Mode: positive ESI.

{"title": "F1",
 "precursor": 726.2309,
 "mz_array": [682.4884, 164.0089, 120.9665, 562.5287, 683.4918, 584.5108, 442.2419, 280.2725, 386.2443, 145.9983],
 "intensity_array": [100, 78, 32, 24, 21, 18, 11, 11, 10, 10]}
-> Unassigned. Retention 1316 s.

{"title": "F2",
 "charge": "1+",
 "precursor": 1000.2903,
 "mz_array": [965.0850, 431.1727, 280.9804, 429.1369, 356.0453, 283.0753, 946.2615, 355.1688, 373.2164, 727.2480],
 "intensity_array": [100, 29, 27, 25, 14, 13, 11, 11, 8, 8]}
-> No annotation. Retention 1145 s.

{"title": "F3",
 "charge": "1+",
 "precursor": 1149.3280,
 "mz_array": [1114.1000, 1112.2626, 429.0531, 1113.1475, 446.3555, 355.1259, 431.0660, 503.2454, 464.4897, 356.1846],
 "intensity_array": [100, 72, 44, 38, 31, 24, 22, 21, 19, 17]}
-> Unknown. Retention 1294 s.

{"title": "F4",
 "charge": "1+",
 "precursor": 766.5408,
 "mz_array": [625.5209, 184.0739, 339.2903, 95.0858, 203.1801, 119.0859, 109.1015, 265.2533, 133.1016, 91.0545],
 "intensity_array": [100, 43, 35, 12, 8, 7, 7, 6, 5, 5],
 "annotation": ["C41H69O4+", "C5H15NO4P+", "C21H39O3+", "C7H11+", "C15H23+", "C9H11+", "C8H13+", "C18H33O+", "C10H13+", "C7H7+"]}
-> Composition C43H77NO8P+; not identified further. Class: Glycerophospholipids. Retention 1164 s.

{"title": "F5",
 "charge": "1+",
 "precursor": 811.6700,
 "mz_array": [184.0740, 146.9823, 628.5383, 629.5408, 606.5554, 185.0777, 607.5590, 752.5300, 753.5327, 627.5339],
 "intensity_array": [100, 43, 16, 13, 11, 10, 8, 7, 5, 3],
 "annotation": ["C5H15NO4P+", "", "", "C36H74N2O4P+", "", "", "", "", "", ""]}
-> Lipid SM 42:3;O2 (C47H91N2O6P, [M+H]+); chains and positions are not fixed. Retention 1343 s.

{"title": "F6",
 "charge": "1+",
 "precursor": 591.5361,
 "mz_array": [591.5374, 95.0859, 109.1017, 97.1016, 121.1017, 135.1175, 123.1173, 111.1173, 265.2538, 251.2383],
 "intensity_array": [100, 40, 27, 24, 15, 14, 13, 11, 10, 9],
 "annotation": ["precursor", "C7H11+", "C8H13+", "C7H13+", "C9H13+", "C10H15+", "C9H15+", "C8H15+", "C18H33O+", "C17H31O+"]}
-> Composition C38H71O4+; not identified further. Retention 1082 s.

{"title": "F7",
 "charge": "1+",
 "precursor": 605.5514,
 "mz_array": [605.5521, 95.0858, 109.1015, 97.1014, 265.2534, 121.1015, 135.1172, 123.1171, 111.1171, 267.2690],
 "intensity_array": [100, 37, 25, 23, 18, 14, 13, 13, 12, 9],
 "annotation": ["precursor", "C7H11+", "C8H13+", "C7H13+", "C18H33O+", "C9H13+", "C10H15+", "C9H15+", "C8H15+", "C18H35O+"]}
-> Composition C39H73O4+; not identified further. Class: Glycerolipids. Retention 1141 s.

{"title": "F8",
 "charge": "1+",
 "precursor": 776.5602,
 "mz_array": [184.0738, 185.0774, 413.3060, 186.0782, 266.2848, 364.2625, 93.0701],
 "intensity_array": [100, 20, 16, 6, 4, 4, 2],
 "annotation": ["C5H15NO4P+", "", "C27H41O3+", "", "C18H36N+", "", ""]}
-> Composition C45H79NO7P+; not identified further. Class: Glycerophospholipids. Retention 1260 s.

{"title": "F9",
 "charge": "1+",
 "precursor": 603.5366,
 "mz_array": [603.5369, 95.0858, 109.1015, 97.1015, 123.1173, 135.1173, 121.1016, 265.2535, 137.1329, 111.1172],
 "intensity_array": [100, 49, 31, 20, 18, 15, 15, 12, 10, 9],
 "annotation": ["precursor", "C7H11+", "C8H13+", "C7H13+", "C9H15+", "C10H15+", "C9H13+", "C18H33O+", "C10H17+", "C8H15+"]}
-> Composition C39H71O4+; not identified further. Class: Glycerolipids. Retention 1051 s.

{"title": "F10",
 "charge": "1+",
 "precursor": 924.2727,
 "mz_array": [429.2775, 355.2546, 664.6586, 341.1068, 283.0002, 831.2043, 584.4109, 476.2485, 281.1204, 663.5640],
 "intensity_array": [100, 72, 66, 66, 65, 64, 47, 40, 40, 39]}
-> No confident match or formula. Retention 1052 s.

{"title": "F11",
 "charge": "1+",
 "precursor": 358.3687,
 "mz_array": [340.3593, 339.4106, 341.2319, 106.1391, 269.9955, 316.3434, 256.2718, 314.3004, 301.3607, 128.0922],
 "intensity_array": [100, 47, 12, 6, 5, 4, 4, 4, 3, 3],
 "annotation": ["C22H46NO+ (H2O lost)", "", "", "", "", "", "", "", "", ""]}
-> Composition C22H48NO2+; not identified further. Retention 1069 s.
Chance of each structure: 9% behenic-acid, CCCCCCCCCCCCCCCCCCCCCC(=O)O as [M+NH4]+; 3% Stearyldiethanolamine, CCCCCCCCCCCCCCCCCCN(CCO)CCO as [M+H]+; 88% none of these

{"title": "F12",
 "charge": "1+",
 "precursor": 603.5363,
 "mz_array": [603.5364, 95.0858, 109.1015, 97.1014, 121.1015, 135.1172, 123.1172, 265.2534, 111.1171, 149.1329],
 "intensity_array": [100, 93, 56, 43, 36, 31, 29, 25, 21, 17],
 "annotation": ["precursor", "C7H11+", "C8H13+", "C7H13+", "C9H13+", "C10H15+", "C9H15+", "C18H33O+", "C8H15+", "C11H17+"]}
-> Composition C39H71O4+; not identified further. Class: Glycerolipids. Retention 1062 s.

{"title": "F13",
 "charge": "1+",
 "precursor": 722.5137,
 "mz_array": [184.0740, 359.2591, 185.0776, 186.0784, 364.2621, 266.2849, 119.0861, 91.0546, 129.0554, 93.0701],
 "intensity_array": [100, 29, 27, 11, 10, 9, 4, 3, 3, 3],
 "annotation": ["C5H15NO4P+", "C23H35O3+", "", "", "C18H39NO4P+", "C18H36N+", "", "", "", ""]}
-> Composition C41H73NO7P+; not identified further. Class: Glycerophospholipids. Retention 1141 s.

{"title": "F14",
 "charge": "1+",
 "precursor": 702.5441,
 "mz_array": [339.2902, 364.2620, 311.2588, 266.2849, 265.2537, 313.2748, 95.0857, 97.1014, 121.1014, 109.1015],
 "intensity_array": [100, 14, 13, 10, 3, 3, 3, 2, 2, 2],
 "annotation": ["C21H39O3+", "C18H39NO4P+", "C19H35O3+", "C18H36N+", "", "", "", "", "", ""]}
-> Ion C39H77NO7P+, likely [M+H]+ of C39H76NO7P; structure open. Class: Glycerophospholipids. Retention 1318 s.

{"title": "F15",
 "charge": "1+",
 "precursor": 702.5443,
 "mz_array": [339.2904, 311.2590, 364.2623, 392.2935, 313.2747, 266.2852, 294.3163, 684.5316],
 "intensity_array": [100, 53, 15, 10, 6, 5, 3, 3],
 "annotation": ["C21H39O3+", "C19H35O3+", "C18H39NO4P+", "C20H43NO4P+", "C19H37O3+", "C18H36N+", "", ""]}
-> Ion C39H77NO7P+, likely [M+H]+ of C39H76NO7P; structure open. Class: Glycerophospholipids. Retention 1329 s.

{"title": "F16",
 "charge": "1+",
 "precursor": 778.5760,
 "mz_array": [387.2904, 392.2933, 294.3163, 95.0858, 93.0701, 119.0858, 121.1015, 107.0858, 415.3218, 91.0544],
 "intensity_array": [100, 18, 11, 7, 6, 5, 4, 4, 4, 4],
 "annotation": ["C25H39O3+", "C20H43NO4P+", "C20H40N+", "C7H11+", "C7H9+", "C9H11+", "C9H13+", "C8H11+", "C27H43O3+", "C7H7+"]}
-> Composition C45H81NO7P+; not identified further. Retention 1324 s.

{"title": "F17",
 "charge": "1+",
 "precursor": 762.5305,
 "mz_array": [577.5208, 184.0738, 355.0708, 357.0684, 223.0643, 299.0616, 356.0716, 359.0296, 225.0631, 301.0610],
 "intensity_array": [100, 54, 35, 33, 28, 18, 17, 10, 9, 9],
 "annotation": ["C37H69O4+", "", "", "", "C14H9NO2+•", "", "", "", "", ""]}
-> [M+H]+ of PS 34:1, C40H76NO10P (rule-based lipid annotation). Retention 1072 s.

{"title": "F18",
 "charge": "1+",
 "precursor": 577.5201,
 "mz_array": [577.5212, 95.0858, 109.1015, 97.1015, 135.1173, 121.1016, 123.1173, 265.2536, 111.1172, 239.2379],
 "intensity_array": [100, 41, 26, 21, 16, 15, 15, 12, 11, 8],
 "annotation": ["precursor", "C7H11+", "C8H13+", "C7H13+", "C10H15+", "C9H13+", "C9H15+", "C18H33O+", "C8H15+", "C16H31O+"]}
-> Composition C37H69O4+; not identified further. Class: Glycerolipids. Retention 1268 s.

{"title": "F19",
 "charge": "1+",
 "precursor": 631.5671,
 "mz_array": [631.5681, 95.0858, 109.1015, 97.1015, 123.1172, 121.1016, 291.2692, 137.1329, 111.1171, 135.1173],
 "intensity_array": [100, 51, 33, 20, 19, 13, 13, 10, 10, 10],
 "annotation": ["precursor", "C7H11+", "C8H13+", "C7H13+", "C9H15+", "C9H13+", "C20H35O+", "C10H17+", "C8H15+", "C10H15+"]}
-> Composition C41H75O4+; not identified further. Retention 1154 s.

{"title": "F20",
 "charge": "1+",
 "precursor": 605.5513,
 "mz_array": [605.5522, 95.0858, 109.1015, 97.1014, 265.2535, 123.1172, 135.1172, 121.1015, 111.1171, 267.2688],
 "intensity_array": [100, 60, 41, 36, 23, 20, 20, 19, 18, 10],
 "annotation": ["precursor", "C7H11+", "C8H13+", "C7H13+", "C18H33O+", "C9H15+", "C10H15+", "C9H13+", "C8H15+", "C18H35O+"]}
-> Composition C39H73O4+; not identified further. Class: Glycerolipids. Retention 1149 s.

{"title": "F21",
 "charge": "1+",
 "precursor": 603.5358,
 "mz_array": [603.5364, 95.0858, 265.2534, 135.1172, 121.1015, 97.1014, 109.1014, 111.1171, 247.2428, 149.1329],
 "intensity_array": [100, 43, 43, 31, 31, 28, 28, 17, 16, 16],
 "annotation": ["precursor", "C7H11+", "C18H33O+", "C10H15+", "C9H13+", "C7H13+", "C8H13+", "C8H15+", "C18H31+", "C11H17+"]}
-> Composition C39H71O4+; not identified further. Retention 1274 s.

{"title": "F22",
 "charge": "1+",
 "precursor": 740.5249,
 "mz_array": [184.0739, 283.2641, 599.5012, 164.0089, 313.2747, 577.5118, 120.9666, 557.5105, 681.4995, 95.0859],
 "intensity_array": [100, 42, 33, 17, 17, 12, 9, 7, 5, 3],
 "annotation": ["C5H15NO4P+", "C18H35O2+", "", "", "C19H37O3+", "", "", "", "", ""]}
-> Composition C41H75NO8P+; not identified further. Class: Glycerophospholipids. Retention 1167 s.

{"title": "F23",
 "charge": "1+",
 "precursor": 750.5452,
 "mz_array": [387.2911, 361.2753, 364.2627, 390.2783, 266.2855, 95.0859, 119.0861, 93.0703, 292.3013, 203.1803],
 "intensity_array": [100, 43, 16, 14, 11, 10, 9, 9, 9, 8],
 "annotation": ["C25H39O3+", "C23H37O3+", "C18H39NO4P+", "C20H41NO4P+", "C18H36N+", "C7H11+", "C9H11+", "C7H9+", "C20H38N+", "C15H23+"]}
-> Composition C43H77NO7P+; not identified further. Class: Glycerophospholipids. Retention 1221 s.

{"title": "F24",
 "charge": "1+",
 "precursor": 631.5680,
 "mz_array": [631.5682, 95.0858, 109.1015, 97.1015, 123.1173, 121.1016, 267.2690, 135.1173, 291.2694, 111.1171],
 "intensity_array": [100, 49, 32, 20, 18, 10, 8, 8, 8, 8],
 "annotation": ["precursor", "C7H11+", "C8H13+", "C7H13+", "C9H15+", "C9H13+", "C18H35O+", "C10H15+", "C20H35O+", "C8H15+"]}
-> Tentative composition C41H75O4+. Retention 1163 s.

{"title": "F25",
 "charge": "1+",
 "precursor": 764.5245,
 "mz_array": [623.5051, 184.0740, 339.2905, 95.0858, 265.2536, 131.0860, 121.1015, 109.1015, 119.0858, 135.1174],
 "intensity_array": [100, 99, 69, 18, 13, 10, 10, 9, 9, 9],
 "annotation": ["C41H67O4+", "C5H15NO4P+", "C21H39O3+", "C7H11+", "C18H33O+", "C10H11+", "C9H13+", "C8H13+", "C9H11+", "C10H15+"]}
-> Composition C43H75NO8P+; not identified further. Retention 1097 s.

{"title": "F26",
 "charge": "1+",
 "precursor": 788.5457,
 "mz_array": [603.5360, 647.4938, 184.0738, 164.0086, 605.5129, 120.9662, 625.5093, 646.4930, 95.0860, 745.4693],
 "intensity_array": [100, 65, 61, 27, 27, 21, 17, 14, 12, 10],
 "annotation": ["C39H71O4+", "", "C5H15NO4P+", "", "", "", "C40H67NO4+•", "", "C7H11+", ""]}
-> Ion C42H79NO10P+, likely [M+H]+ of C42H78NO10P; structure open. Class: Glycerophospholipids. Retention 1091 s.

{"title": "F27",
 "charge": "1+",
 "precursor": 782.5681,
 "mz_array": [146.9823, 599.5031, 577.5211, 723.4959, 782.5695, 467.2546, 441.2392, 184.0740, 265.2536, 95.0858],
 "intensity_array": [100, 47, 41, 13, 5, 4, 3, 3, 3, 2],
 "annotation": ["C2H5NaO4P+", "", "C37H69O4+", "C39H73NaO8P+ (C3H9N lost)", "precursor", "", "", "", "", ""]}
-> Lipid PC 34:1 (C42H82NO8P, [M+Na]+); chains and positions are not fixed. Retention 1231 s.

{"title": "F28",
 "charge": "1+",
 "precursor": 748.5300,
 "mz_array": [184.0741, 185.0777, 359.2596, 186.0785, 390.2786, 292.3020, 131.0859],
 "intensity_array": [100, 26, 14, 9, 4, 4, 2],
 "annotation": ["C5H15NO4P+", "", "C23H35O3+", "", "C20H41NO4P+", "", ""]}
-> Composition C43H75NO7P+; not identified further. Retention 1153 s.

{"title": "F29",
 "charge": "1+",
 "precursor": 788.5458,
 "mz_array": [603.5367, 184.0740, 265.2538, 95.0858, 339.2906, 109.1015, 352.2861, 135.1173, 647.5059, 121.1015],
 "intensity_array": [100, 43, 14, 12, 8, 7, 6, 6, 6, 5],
 "annotation": ["C39H71O4+", "", "C18H33O+", "C7H11+", "C21H39O3+", "C8H13+", "C21H38NO3+", "C10H15+", "", "C9H13+"]}
-> [M+H]+ of PS 36:2, C42H78NO10P (rule-based lipid annotation). Retention 1060 s.

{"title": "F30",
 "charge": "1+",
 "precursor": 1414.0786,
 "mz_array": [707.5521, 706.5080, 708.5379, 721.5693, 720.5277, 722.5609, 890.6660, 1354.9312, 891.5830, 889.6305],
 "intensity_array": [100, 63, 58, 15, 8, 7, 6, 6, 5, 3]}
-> Unknown. Retention 1103 s.

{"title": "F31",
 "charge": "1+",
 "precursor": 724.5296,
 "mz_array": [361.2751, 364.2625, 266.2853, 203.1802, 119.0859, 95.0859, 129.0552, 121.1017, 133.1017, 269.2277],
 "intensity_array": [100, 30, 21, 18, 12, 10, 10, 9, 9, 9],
 "annotation": ["C23H37O3+", "C18H39NO4P+", "C18H36N+", "C15H23+", "C9H11+", "C7H11+", "C6H9O3+", "C9H13+", "C10H13+", "C20H29+"]}
-> Composition C41H75NO7P+; not identified further. Retention 1216 s.

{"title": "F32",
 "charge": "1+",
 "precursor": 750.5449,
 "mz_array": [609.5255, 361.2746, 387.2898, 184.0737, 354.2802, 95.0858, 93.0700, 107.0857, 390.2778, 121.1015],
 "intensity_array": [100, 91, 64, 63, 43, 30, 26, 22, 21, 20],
 "annotation": ["C41H69O3+", "C23H37O3+", "C25H39O3+", "C5H15NO4P+", "C24H36NO+", "C7H11+", "C7H9+", "C8H11+", "C20H41NO4P+", "C9H13+"]}
-> Composition C43H77NO7P+; not identified further. Class: Glycerophospholipids. Retention 1207 s.

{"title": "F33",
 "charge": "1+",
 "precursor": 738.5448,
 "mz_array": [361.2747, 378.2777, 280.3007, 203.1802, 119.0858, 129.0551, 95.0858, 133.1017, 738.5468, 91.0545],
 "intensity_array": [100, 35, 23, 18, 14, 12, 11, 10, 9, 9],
 "annotation": ["C23H37O3+", "C19H41NO4P+", "C19H38N+", "C15H23+", "C9H11+", "C6H9O3+", "C7H11+", "C10H13+", "precursor", "C7H7+"]}
-> Composition C42H77NO7P+; not identified further. Class: Glycerophospholipids. Retention 1277 s.

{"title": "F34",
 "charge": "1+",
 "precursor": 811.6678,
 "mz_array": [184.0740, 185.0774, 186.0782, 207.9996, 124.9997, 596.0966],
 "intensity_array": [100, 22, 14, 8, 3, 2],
 "annotation": ["C5H15NO4P+", "", "", "", "", ""]}
-> sphingomyelin; SM 42:3;O2; C47H91N2O6P; [M+H]+. Retention 1175 s.

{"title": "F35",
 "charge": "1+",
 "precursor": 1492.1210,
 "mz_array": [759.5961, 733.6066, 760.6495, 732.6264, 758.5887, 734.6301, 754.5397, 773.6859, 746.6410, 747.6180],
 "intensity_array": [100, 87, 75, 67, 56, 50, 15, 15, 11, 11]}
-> Unassigned. Retention 1126 s.

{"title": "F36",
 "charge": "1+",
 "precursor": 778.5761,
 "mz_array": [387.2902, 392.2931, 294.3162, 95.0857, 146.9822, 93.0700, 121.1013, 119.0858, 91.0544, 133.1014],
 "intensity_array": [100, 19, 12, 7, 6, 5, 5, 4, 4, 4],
 "annotation": ["C25H39O3+", "C20H43NO4P+", "C20H40N+", "C7H11+", "", "C7H9+", "C9H13+", "C9H11+", "C7H7+", ""]}
-> Composition C45H81NO7P+; not identified further. Retention 1332 s.

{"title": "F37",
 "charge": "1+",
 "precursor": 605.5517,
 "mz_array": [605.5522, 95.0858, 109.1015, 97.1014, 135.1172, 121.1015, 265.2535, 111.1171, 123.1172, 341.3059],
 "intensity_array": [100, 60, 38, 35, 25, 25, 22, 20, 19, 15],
 "annotation": ["precursor", "C7H11+", "C8H13+", "C7H13+", "C10H15+", "C9H13+", "C18H33O+", "C8H15+", "C9H15+", "C21H41O3+"]}
-> Ion C39H73O4+, likely [M+H-H2O]+ of C39H74O5; structure open. Class: Glycerolipids. Retention 1161 s.

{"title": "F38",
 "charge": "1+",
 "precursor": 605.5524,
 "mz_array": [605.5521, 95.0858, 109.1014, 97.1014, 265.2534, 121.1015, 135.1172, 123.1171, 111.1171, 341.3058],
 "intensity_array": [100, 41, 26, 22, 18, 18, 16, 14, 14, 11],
 "annotation": ["precursor", "C7H11+", "C8H13+", "C7H13+", "C18H33O+", "C9H13+", "C10H15+", "C9H15+", "C8H15+", "C21H41O3+"]}
-> Ion C39H73O4+, likely [M+H-H2O]+ of C39H74O5; structure open. Class: Glycerolipids. Retention 1170 s.

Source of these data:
Species: Homo sapiens
Mass spectrometer: LTQ Orbitrap Velos
Preparation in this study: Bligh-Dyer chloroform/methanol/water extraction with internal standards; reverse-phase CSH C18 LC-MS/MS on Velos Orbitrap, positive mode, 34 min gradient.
Sample metadata: strain: HEK293T; time: 48 h; treatment: GFP plasmid; material: cells
Title: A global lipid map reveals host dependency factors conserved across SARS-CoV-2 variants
